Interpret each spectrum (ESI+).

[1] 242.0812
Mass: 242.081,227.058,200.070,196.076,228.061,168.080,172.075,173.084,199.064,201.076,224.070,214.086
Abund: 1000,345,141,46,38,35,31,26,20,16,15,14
ann: precursor,C13H9NO3+•,C12H10NO2+ (loss of C2H2O),C13H10NO+ (loss of CH2O2),-,C12H10N+ (loss of C2H2O3),C11H10NO+ (loss of C3H2O2),-,-,-,C14H10NO2+ (loss of H2O),C13H12NO2+ (loss of CO)
Assignment: Ion C14H12NO3+, likely [M+H]+ of C14H11NO3; structure open. Likely class: Quinolines and derivatives. Retention time: 5.1 min.
Chance of each structure for C14H11NO3 [M+H]+: 0.49 1,3-dihydroxy-N-methylacridone, Cn1c2ccccc2c(=O)c2c(O)cc(O)cc21; 0.06 3,8-dihydroxy-5-methylphenanthridin-6-one, Cn1c(=O)c2cc(O)ccc2c2ccc(O)cc21; 0.05 1,3-dihydroxy-8-methyl-10H-acridin-9-one, Cc1cccc2[nH]c3cc(O)cc(O)c3c(=O)c12; 0.40 not listed

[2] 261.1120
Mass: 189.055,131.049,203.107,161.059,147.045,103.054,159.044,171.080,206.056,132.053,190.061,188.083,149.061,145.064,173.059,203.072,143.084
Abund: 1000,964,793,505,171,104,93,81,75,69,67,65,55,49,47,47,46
ann: C11H9O3+ (loss of C4H8O),C9H7O+,C13H15O2+ (loss of C2H2O2),C10H9O2+,C9H7O2+,C8H7+,C10H7O2+,C12H11O+ (loss of C3H6O3),-,-,-,-,-,C10H9O+,C11H9O2+ (loss of C4H8O2),-,-
Assignment: Composition C15H17O4+; not identified further. Likely class: Coumarins and derivatives. Retention time: 5.2 min.

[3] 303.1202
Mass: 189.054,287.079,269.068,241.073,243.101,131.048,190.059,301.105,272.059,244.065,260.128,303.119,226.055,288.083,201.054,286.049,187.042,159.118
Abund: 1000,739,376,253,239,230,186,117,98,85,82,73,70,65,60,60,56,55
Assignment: No confident match or formula. Retention time: 5.2 min.

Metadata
Source given for the study: food metagenome
Instrument: maXis
Study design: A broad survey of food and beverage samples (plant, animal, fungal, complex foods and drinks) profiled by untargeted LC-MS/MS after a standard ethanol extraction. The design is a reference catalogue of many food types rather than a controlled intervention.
Setting: solid material, frozen
Food category: food_source_plant
Method: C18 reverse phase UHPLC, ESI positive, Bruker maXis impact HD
Extract: ethanol-water (19:1)
Material: Orange_peel
Title: GFOP - Food - Beverage - Data set 1
Keywords: GFOP, Food, Beverage, FoodOmics, untargeted metabolomics
Repository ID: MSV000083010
